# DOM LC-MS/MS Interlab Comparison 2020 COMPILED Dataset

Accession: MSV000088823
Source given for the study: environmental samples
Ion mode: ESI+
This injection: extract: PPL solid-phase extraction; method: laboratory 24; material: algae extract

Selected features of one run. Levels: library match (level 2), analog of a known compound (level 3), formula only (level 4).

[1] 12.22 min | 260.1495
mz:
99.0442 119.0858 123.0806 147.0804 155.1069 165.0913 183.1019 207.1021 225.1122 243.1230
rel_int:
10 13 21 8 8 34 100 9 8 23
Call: Composition C12H22NO5+; not identified further. Confidence 1.00.
Peak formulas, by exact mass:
  243.1230 C12H19O5+ loss of NH3
  225.1122 C12H17O4+ loss of H2O + NH3
  207.1021 C12H15O3+ loss of 2 H2O + NH3
  183.1019 C10H15O3+ loss of C2H7NO2
  165.0913 C10H13O2+ loss of C2H9NO3
  155.1069 C9H15O2+ loss of C3H7NO3
  147.0804 C10H11O+ loss of C2H11NO4
  123.0806 C8H11O+ loss of C4H11NO4
  119.0858 C9H11+ loss of C3H11NO5
  99.0442 C5H7O2+ loss of C7H15NO3

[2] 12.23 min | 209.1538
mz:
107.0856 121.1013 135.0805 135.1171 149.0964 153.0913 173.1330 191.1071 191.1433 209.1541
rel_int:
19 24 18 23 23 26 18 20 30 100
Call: Composition C13H21O2+; not identified further. Confidence 1.00.
Peak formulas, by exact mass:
  209.1541 C13H21O2+ precursor
  191.1433 C13H19O+ loss of H2O
  173.1330 C13H17+ loss of 2 H2O
  153.0913 C9H13O2+ loss of C4H8
  149.0964 C10H13O+ loss of C3H8O
  135.1171 C10H15+ loss of C3H6O2
  135.0805 C9H11O+ loss of C4H10O
  107.0856 C8H11+ loss of C5H10O2

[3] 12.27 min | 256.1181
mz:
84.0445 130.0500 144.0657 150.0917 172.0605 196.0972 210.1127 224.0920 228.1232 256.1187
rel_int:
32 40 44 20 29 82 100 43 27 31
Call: Composition C12H18NO5+; not identified further. Class: Carboxylic acids and derivatives. Confidence 0.99.
Peak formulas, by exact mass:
  256.1187 C12H18NO5+ precursor
  228.1232 C11H18NO4+ loss of CO
  224.0920 C11H14NO4+ loss of CH4O
  210.1127 C11H16NO3+ loss of CH2O2
  196.0972 C10H14NO3+ loss of C2H4O2
  172.0605 C7H10NO4+ loss of C5H8O
  150.0917 C9H12NO+ loss of C3H6O4
  144.0657 C6H10NO3+ loss of C6H8O2
  130.0500 C5H8NO3+ loss of C7H10O2
  84.0445 C4H6NO+ loss of C8H12O4

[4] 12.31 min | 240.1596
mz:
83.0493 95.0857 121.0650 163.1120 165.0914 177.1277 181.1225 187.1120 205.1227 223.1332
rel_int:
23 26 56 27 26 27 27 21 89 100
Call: Composition C13H22NO3+; not identified further. Confidence 1.00.
Peak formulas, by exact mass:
  223.1332 C13H19O3+ loss of NH3
  205.1227 C13H17O2+ loss of H2O + NH3
  187.1120 C13H15O+ loss of 2 H2O + NH3
  181.1225 C11H17O2+ loss of C2H5NO
  177.1277 C12H17O+ loss of CH5NO2
  165.0914 C10H13O2+ loss of C3H9NO
  163.1120 C11H15O+ loss of C2H7NO2
  121.0650 C8H9O+ loss of C5H13NO2
  95.0857 C7H11+ loss of C6H11NO3
  83.0493 C5H7O+ loss of C8H15NO2

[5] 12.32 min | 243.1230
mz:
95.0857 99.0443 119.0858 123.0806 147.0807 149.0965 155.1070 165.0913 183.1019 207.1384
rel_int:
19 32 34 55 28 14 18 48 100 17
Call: Likely formula C12H18O5 ([M+H]+, ion C12H19O5+). Confidence 0.86.
Peak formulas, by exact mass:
  183.1019 C10H15O3+ loss of C2H4O2
  165.0913 C10H13O2+ loss of C2H6O3
  155.1070 C9H15O2+ loss of C3H4O3
  149.0965 C10H13O+ loss of C2H6O4
  147.0807 C10H11O+ loss of C2H8O4
  123.0806 C8H11O+ loss of C4H8O4
  119.0858 C9H11+ loss of C3H8O5
  99.0443 C5H7O2+ loss of C7H12O3
  95.0857 C7H11+ loss of C5H8O5

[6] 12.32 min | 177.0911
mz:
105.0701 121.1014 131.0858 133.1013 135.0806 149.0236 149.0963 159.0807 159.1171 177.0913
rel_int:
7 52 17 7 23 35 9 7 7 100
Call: Composition C11H13O2+; not identified further. Confidence 0.98.
Peak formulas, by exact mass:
  177.0913 C11H13O2+ precursor
  159.0807 C11H11O+ loss of H2O
  149.0963 C10H13O+ loss of CO
  135.0806 C9H11O+ loss of C2H2O
  133.1013 C10H13+ loss of CO2
  131.0858 C10H11+ loss of CH2O2
  105.0701 C8H9+ loss of C3H4O2

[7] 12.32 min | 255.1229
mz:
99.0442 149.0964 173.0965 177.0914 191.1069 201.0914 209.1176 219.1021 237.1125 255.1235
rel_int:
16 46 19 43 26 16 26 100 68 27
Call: Likely formula C13H18O5 ([M+H]+, ion C13H19O5+). Confidence 0.80.
Peak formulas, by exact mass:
  255.1235 C13H19O5+ precursor
  237.1125 C13H17O4+ loss of H2O
  219.1021 C13H15O3+ loss of 2 H2O
  209.1176 C12H17O3+ loss of CH2O2
  201.0914 C13H13O2+ loss of 3 H2O
  191.1069 C12H15O2+ loss of CH2O2 + H2O
  177.0914 C11H13O2+ loss of C2H6O3
  173.0965 C12H13O+ loss of CH6O4
  149.0964 C10H13O+ loss of C3H6O4
  99.0442 C5H7O2+ loss of C8H12O3

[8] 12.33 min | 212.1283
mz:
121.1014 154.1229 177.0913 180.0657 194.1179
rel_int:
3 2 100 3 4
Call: Likely formula C11H14O3 ([M+NH4]+, ion C11H18NO3+). Confidence 0.96.
Peak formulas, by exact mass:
  177.0913 C11H13O2+ loss of H2O + NH3

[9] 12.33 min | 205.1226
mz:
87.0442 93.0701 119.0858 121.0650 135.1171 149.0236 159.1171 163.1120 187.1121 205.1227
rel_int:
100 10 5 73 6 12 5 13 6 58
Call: Composition C13H17O2+; not identified further. Confidence 0.99.
Peak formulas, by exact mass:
  205.1227 C13H17O2+ precursor
  187.1121 C13H15O+ loss of H2O
  163.1120 C11H15O+ loss of C2H2O
  159.1171 C12H15+ loss of CH2O2
  135.1171 C10H15+ loss of C3H2O2
  121.0650 C8H9O+ loss of C5H8O
  119.0858 C9H11+ loss of C4H6O2
  93.0701 C7H9+ loss of C6H8O2
  87.0442 C4H7O2+ loss of C9H10

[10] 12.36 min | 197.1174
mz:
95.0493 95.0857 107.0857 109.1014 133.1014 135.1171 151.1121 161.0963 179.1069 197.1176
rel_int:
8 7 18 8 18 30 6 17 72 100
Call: C11H16O3, seen as [M+H]+. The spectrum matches Loliolide, CC1(C)CC(O)CC2(C)OC(=O)C=C12 (MSI level 2). Compound class: Organoheterocyclic compounds > Benzofurans.
Peak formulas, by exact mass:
  197.1176 C11H17O3+ precursor
  179.1069 C11H15O2+ loss of H2O
  161.0963 C11H13O+ loss of 2 H2O
  151.1121 C10H15O+ loss of CH2O2
  135.1171 C10H15+ loss of CH2O3
  133.1014 C10H13+ loss of CH2O2 + H2O
  109.1014 C8H13+ loss of C3H4O3
  107.0857 C8H11+ loss of C3H6O3
  95.0857 C7H11+ loss of C4H6O3
  95.0493 C6H7O+ loss of C5H10O2

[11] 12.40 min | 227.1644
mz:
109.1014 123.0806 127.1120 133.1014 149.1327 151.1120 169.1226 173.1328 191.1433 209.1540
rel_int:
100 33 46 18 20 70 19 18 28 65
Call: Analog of 7-methylidene-10-oxo-4-propan-2-ylundec-5-enoic acid (C=C(C=CC(CCC(=O)O)C(C)C)CCC(C)=O); mass difference -26.0157, -C2H2. That gives C13H22O3 ([M+H]+). The link is tentative.
Peak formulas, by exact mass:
  209.1540 C13H21O2+ loss of H2O
  191.1433 C13H19O+ loss of 2 H2O
  173.1328 C13H17+ loss of 3 H2O
  169.1226 C10H17O2+ loss of C3H6O
  151.1120 C10H15O+ loss of C3H8O2
  149.1327 C11H17+ loss of C2H6O3
  133.1014 C10H13+ loss of C3H10O3
  127.1120 C8H15O+ loss of C5H8O2
  123.0806 C8H11O+ loss of C5H12O2
  109.1014 C8H13+ loss of C5H10O3

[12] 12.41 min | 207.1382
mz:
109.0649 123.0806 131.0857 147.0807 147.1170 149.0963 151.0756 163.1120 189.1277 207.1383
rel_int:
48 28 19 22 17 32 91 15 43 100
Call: Composition C13H19O2+; not identified further. Confidence 1.00.
Peak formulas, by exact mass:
  207.1383 C13H19O2+ precursor
  189.1277 C13H17O+ loss of H2O
  163.1120 C11H15O+ loss of C2H4O
  151.0756 C9H11O2+ loss of C4H8
  149.0963 C10H13O+ loss of C3H6O
  147.1170 C11H15+ loss of C2H4O2
  147.0807 C10H11O+ loss of C3H8O
  131.0857 C10H11+ loss of C3H8O2
  123.0806 C8H11O+ loss of C5H8O
  109.0649 C7H9O+ loss of C6H10O

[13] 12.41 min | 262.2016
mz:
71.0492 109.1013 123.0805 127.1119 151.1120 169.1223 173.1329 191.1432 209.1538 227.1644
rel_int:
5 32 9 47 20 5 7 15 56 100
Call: Likely formula C13H24O4 ([M+NH4]+, ion C13H28NO4+). Confidence 0.97.
Structure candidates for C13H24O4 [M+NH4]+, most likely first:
  CC(=O)CCC(O)C1(C)CCC(C(C)(C)O)O1 (11%)
  other (89%)
Peak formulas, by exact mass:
  227.1644 C13H23O3+ loss of H2O + NH3
  209.1538 C13H21O2+ loss of 2 H2O + NH3
  191.1432 C13H19O+ loss of H9NO3
  173.1329 C13H17+ loss of H11NO4
  169.1223 C10H17O2+ loss of C3H11NO2
  151.1120 C10H15O+ loss of C3H13NO3
  127.1119 C8H15O+ loss of C5H13NO3
  123.0805 C8H11O+ loss of C5H17NO3
  109.1013 C8H13+ loss of C5H15NO4
  71.0492 C4H7O+ loss of C9H21NO3

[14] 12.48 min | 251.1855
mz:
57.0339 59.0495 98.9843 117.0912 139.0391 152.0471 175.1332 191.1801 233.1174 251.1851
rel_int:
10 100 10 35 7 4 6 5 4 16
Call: Likely formula C12H26O5 ([M+H]+, ion C12H27O5+). Class: Organooxygen compounds. Confidence 0.93.
Structure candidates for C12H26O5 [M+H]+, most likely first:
  Tetrapropylene glycol, CC(O)COC(C)COC(C)COC(C)CO (54%)
  CC(O)COCC(C)OC(C)COCC(C)O (7%)
  1-[2-[2-(2-hydroxypropoxy)propoxy]propoxy]propan-2-ol, CC(O)COCC(C)OCC(C)OCC(C)O (6%)
  3-[3-[3-(3-hydroxypropoxy)propoxy]propoxy]propan-1-ol, OCCCOCCCOCCCOCCCO (4%)
  other (29%)
Peak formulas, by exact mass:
  251.1851 C12H27O5+ precursor
  175.1332 C9H19O3+ loss of C3H8O2
  117.0912 C6H13O2+ loss of C6H14O3
  59.0495 C3H7O+ loss of C9H20O4
  57.0339 C3H5O+ loss of C9H22O4

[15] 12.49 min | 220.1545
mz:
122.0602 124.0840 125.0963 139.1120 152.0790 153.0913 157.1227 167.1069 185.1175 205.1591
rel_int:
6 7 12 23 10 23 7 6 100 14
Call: Likely formula C10H18O4 ([M+NH4]+, ion C10H22NO4+). Confidence 0.99.
Peak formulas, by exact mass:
  185.1175 C10H17O3+ loss of H2O + NH3
  167.1069 C10H15O2+ loss of 2 H2O + NH3
  157.1227 C9H17O2+ loss of CH5NO2
  153.0913 C9H13O2+ loss of CH9NO2
  139.1120 C9H15O+ loss of CH7NO3
  125.0963 C8H13O+ loss of C2H9NO3

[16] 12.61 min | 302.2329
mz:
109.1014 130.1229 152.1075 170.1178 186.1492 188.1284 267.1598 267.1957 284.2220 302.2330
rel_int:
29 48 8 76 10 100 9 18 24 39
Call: Likely formula C16H31NO4 ([M+H]+, ion C16H32NO4+). Confidence 0.93.
Peak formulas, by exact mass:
  302.2330 C16H32NO4+ precursor
  284.2220 C16H30NO3+ loss of H2O
  267.1957 C16H27O3+ loss of H2O + NH3
  188.1284 C9H18NO3+ loss of C7H14O
  186.1492 C10H20NO2+ loss of C6H12O2
  170.1178 C9H16NO2+ loss of C7H16O2
  152.1075 C9H14NO+ loss of C7H18O3
  130.1229 C7H16NO+ loss of C9H16O3
  109.1014 C8H13+ loss of C8H19NO4

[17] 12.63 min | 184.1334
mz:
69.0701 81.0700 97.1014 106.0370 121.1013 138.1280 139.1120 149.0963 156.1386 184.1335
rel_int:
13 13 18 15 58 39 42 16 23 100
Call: Composition C10H18NO2+; not identified further. Confidence 1.00.
Peak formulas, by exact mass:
  184.1335 C10H18NO2+ precursor
  156.1386 C9H18NO+ loss of CO
  149.0963 C10H13O+ loss of H2O + NH3
  139.1120 C9H15O+ loss of CH3NO
  138.1280 C9H16N+ loss of CH2O2
  97.1014 C7H13+ loss of C3H5NO2
  81.0700 C6H9+ loss of C4H9NO2
  69.0701 C5H9+ loss of C5H9NO2

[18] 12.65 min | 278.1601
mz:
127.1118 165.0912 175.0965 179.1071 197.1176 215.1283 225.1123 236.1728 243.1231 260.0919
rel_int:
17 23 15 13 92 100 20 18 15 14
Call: Likely formula C12H20O6 ([M+NH4]+, ion C12H24NO6+). Confidence 0.98.
Peak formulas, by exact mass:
  243.1231 C12H19O5+ loss of H2O + NH3
  225.1123 C12H17O4+ loss of 2 H2O + NH3
  215.1283 C11H19O4+ loss of CH5NO2
  197.1176 C11H17O3+ loss of CH7NO3
  179.1071 C11H15O2+ loss of CH9NO4
  175.0965 C8H15O4+ loss of C4H9NO2
  165.0912 C10H13O2+ loss of C2H11NO4
  127.1118 C8H15O+ loss of C4H9NO5

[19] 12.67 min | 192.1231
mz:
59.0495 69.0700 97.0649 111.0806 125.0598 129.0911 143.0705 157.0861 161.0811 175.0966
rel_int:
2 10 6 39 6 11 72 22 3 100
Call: Composition C8H18NO4+; not identified further. Confidence 1.00.
Peak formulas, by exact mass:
  175.0966 C8H15O4+ loss of NH3
  157.0861 C8H13O3+ loss of H2O + NH3
  143.0705 C7H11O3+ loss of CH7NO
  129.0911 C7H13O2+ loss of CH5NO2
  125.0598 C7H9O2+ loss of CH9NO2
  111.0806 C7H11O+ loss of CH7NO3
  97.0649 C6H9O+ loss of C2H9NO3
  69.0700 C5H9+ loss of C3H9NO4

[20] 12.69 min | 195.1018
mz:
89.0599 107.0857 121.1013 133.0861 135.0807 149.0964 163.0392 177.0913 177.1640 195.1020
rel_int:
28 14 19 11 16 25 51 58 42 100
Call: Composition C11H15O3+; not identified further. Confidence 1.00.
Peak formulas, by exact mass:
  195.1020 C11H15O3+ precursor
  177.0913 C11H13O2+ loss of H2O
  149.0964 C10H13O+ loss of CH2O2
  135.0807 C9H11O+ loss of C2H4O2
  107.0857 C8H11+ loss of C3H4O3

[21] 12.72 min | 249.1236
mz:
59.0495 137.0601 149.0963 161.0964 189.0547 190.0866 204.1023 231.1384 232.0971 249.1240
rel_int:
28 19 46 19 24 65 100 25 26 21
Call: Ion formula probably C13H17N2O3+. Confidence 0.87.
Peak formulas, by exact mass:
  249.1240 C13H17N2O3+ precursor
  232.0971 C13H14NO3+ loss of NH3
  204.1023 C12H14NO2+ loss of CH3NO
  190.0866 C11H12NO2+ loss of C2H5NO
  189.0547 C11H9O3+ loss of C2H8N2
  161.0964 C11H13O+ loss of C2H4N2O2
  149.0963 C10H13O+ loss of C3H4N2O2
  137.0601 C8H9O2+ loss of C5H8N2O
  59.0495 C3H7O+ loss of C10H10N2O2

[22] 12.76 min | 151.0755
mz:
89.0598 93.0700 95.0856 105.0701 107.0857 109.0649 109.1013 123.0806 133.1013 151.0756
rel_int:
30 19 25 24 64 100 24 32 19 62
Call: Likely formula C9H10O2 ([M+H]+, ion C9H11O2+). Confidence 0.80.
Peak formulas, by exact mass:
  151.0756 C9H11O2+ precursor
  123.0806 C8H11O+ loss of CO
  109.0649 C7H9O+ loss of C2H2O
  107.0857 C8H11+ loss of CO2
  105.0701 C8H9+ loss of CH2O2
  95.0856 C7H11+ loss of C2O2
  93.0700 C7H9+ loss of C2H2O2

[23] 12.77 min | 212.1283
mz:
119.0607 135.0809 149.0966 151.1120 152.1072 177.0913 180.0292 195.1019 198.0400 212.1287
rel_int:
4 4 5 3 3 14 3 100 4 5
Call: Composition C11H18NO3+; not identified further. Confidence 0.99.
Peak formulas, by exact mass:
  212.1287 C11H18NO3+ precursor
  195.1019 C11H15O3+ loss of NH3
  177.0913 C11H13O2+ loss of H2O + NH3
  149.0966 C10H13O+ loss of CH5NO2

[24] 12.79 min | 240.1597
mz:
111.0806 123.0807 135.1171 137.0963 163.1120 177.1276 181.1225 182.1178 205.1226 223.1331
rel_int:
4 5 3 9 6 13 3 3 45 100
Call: Composition C13H22NO3+; not identified further. Confidence 1.00.
Peak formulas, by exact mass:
  223.1331 C13H19O3+ loss of NH3
  205.1226 C13H17O2+ loss of H2O + NH3
  177.1276 C12H17O+ loss of CH5NO2
  163.1120 C11H15O+ loss of C2H7NO2
  137.0963 C9H13O+ loss of C4H9NO2
  123.0807 C8H11O+ loss of C5H11NO2

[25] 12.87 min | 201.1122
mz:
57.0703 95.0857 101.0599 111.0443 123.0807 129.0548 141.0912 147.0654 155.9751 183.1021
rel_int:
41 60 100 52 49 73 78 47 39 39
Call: No annotation.

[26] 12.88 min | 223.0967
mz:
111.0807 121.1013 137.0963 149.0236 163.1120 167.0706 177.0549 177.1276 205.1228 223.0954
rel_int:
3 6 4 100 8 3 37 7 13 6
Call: Composition C12H15O4+; not identified further. Confidence 1.00.
Peak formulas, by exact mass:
  223.0954 C12H15O4+ precursor
  177.0549 C10H9O3+ loss of C2H6O
  149.0236 C8H5O3+ loss of C4H10O
  137.0963 C9H13O+ loss of C3H2O3

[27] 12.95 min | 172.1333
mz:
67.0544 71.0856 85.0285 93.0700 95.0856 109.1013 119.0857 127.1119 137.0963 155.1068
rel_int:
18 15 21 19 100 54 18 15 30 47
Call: Composition C9H18NO2+; not identified further. Confidence 1.00.
Peak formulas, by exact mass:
  155.1068 C9H15O2+ loss of NH3
  137.0963 C9H13O+ loss of H2O + NH3
  127.1119 C8H15O+ loss of CH3NO
  119.0857 C9H11+ loss of 2 H2O + NH3
  109.1013 C8H13+ loss of CH5NO2
  95.0856 C7H11+ loss of C2H7NO2
  93.0700 C7H9+ loss of C2H9NO2
  85.0285 C4H5O2+ loss of C5H13N
  71.0856 C5H11+ loss of C4H7NO2
  67.0544 C5H7+ loss of C4H11NO2

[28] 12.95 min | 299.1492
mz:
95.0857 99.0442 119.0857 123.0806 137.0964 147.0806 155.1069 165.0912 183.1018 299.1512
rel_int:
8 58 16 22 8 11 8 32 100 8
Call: Likely formula C15H22O6 ([M+H]+, ion C15H23O6+). Confidence 0.91.
Peak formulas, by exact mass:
  299.1512 C15H23O6+ precursor
  183.1018 C10H15O3+ loss of C5H8O3
  165.0912 C10H13O2+ loss of C5H10O4
  155.1069 C9H15O2+ loss of C6H8O4
  147.0806 C10H11O+ loss of C5H12O5
  137.0964 C9H13O+ loss of C6H10O5
  123.0806 C8H11O+ loss of C7H12O5
  119.0857 C9H11+ loss of C6H12O6
  99.0442 C5H7O2+
  95.0857 C7H11+

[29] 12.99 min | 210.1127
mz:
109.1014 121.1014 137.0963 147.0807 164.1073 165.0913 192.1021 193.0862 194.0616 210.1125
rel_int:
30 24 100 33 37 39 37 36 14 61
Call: Likely formula C11H15NO3 ([M+H]+, ion C11H16NO3+). Confidence 0.92.
Structure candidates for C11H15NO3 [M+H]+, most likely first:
  CC12CCC(C(N)=O)(C(=O)C1=O)C2(C)C (38%)
  CC12C(=O)NC(=O)C1(C)C1CCCC2O1 (in silico) (5%)
  CC12CCC(C(=O)C(=NO)C1=O)C2(C)C (4%)
  3a-hydroxy-7a-propyl-4,5-dihydroisoindole-1,3-dione, CCCC12C=CCCC1(O)C(=O)NC2=O (3%)
  other (50%)
Peak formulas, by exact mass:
  210.1125 C11H16NO3+ precursor
  193.0862 C11H13O3+ loss of NH3
  192.1021 C11H14NO2+ loss of H2O
  165.0913 C10H13O2+ loss of CH3NO
  164.1073 C10H14NO+ loss of CH2O2
  147.0807 C10H11O+ loss of CH5NO2
  137.0963 C9H13O+ loss of C2H3NO2
  109.1014 C8H13+ loss of C3H3NO3

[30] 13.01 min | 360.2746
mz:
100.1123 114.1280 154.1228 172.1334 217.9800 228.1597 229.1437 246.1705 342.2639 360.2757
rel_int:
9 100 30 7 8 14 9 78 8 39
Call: Likely formula C19H37NO5 ([M+H]+, ion C19H38NO5+). Confidence 0.83.
Peak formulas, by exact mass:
  360.2757 C19H38NO5+ precursor
  342.2639 C19H36NO4+ loss of H2O
  246.1705 C12H24NO4+ loss of C7H14O
  229.1437 C12H21O4+ loss of C7H17NO
  228.1597 C12H22NO3+ loss of C7H16O2
  172.1334 C9H18NO2+ loss of C10H20O3
  154.1228 C9H16NO+
  114.1280 C7H16N+
  100.1123 C6H14N+

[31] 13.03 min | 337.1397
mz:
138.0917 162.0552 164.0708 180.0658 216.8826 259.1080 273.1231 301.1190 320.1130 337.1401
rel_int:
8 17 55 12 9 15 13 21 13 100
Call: Ion formula probably C16H21N2O6+. Confidence 0.79.
Peak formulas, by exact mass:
  337.1401 C16H21N2O6+ precursor
  320.1130 C16H18NO6+ loss of NH3
  301.1190 C16H17N2O4+ loss of 2 H2O
  273.1231 C15H17N2O3+ loss of CH2O2 + H2O
  259.1080 C14H15N2O3+ loss of C2H6O3
  180.0658 C9H10NO3+ loss of C7H11NO3
  164.0708 C9H10NO2+ loss of C7H11NO4
  162.0552 C9H8NO2+ loss of C7H13NO4
  138.0917 C8H12NO+ loss of C8H9NO5

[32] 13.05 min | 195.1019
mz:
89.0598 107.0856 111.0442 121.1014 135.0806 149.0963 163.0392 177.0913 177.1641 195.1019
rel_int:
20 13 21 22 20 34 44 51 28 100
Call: Composition C11H15O3+; not identified further. Confidence 1.00.
Peak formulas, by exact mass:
  195.1019 C11H15O3+ precursor
  177.0913 C11H13O2+ loss of H2O
  149.0963 C10H13O+ loss of CH2O2
  135.0806 C9H11O+ loss of C2H4O2
  111.0442 C6H7O2+ loss of C5H8O
  107.0856 C8H11+ loss of C3H4O3

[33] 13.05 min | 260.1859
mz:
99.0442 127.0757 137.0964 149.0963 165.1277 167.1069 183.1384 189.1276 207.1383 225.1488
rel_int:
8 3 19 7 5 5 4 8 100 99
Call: Likely formula C13H22O4 ([M+NH4]+, ion C13H26NO4+). Confidence 0.98.
Peak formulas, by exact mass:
  225.1488 C13H21O3+ loss of H2O + NH3
  207.1383 C13H19O2+ loss of 2 H2O + NH3
  189.1276 C13H17O+ loss of H9NO3
  183.1384 C11H19O2+ loss of C2H7NO2
  167.1069 C10H15O2+ loss of C3H11NO2
  165.1277 C11H17O+ loss of C2H9NO3
  149.0963 C10H13O+ loss of C3H13NO3
  137.0964 C9H13O+ loss of C4H13NO3
  99.0442 C5H7O2+ loss of C8H19NO2

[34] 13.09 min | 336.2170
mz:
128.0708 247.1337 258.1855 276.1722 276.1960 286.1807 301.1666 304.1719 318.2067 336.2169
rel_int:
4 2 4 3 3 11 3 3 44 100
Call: Composition C19H30NO4+; not identified further. Confidence 0.99.
Peak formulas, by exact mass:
  336.2169 C19H30NO4+ precursor
  318.2067 C19H28NO3+ loss of H2O
  286.1807 C18H24NO2+ loss of CH6O2
  276.1960 C17H26NO2+ loss of C2H4O2
  258.1855 C17H24NO+ loss of C2H6O3
  247.1337 C15H19O3+ loss of C4H11NO
  128.0708 C6H10NO2+

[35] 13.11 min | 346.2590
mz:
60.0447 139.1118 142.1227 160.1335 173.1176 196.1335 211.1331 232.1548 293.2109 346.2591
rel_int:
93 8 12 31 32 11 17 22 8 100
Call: Best formula C18H35NO5 as [M+H]+; not identified further.
Peak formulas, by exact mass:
  346.2591 C18H36NO5+ precursor
  293.2109 C18H29O3+ loss of 2 H2O + NH3
  232.1548 C11H22NO4+ loss of C7H14O
  173.1176 C9H17O3+ loss of C9H19NO2
  160.1335 C8H18NO2+ loss of C10H18O3
  142.1227 C8H16NO+
  139.1118 C9H15O+
  60.0447 C2H6NO+

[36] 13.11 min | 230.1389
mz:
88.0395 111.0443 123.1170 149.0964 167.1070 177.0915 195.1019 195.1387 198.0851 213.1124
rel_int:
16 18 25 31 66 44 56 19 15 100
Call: Composition C11H20NO4+; not identified further. Confidence 1.00.
Peak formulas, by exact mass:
  213.1124 C11H17O4+ loss of NH3
  195.1019 C11H15O3+ loss of H2O + NH3
  177.0915 C11H13O2+ loss of 2 H2O + NH3
  167.1070 C10H15O2+ loss of CH5NO2
  149.0964 C10H13O+ loss of CH7NO3
  123.1170 C9H15+ loss of C2H5NO4
  111.0443 C6H7O2+ loss of C5H13NO2

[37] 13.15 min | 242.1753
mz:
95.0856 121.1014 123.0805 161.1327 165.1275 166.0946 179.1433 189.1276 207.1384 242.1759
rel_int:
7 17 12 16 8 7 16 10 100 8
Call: Composition C13H24NO3+; not identified further. Confidence 1.00.
Peak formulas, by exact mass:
  242.1759 C13H24NO3+ precursor
  207.1384 C13H19O2+ loss of H2O + NH3
  189.1276 C13H17O+ loss of 2 H2O + NH3
  179.1433 C12H19O+ loss of CH5NO2
  165.1275 C11H17O+ loss of C2H7NO2
  161.1327 C12H17+ loss of CH7NO3
  123.0805 C8H11O+ loss of C5H13NO2
  95.0856 C7H11+ loss of C6H13NO3

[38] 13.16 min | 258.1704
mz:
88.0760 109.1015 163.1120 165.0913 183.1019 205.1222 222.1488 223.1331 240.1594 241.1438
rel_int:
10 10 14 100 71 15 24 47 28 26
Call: Composition C13H24NO4+; not identified further. Confidence 1.00.
Peak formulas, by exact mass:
  241.1438 C13H21O4+ loss of NH3
  240.1594 C13H22NO3+ loss of H2O
  223.1331 C13H19O3+ loss of H2O + NH3
  222.1488 C13H20NO2+ loss of 2 H2O
  205.1222 C13H17O2+ loss of 2 H2O + NH3
  183.1019 C10H15O3+ loss of C3H9NO
  165.0913 C10H13O2+ loss of C3H11NO2
  163.1120 C11H15O+ loss of C2H9NO3
  109.1015 C8H13+ loss of C5H11NO4
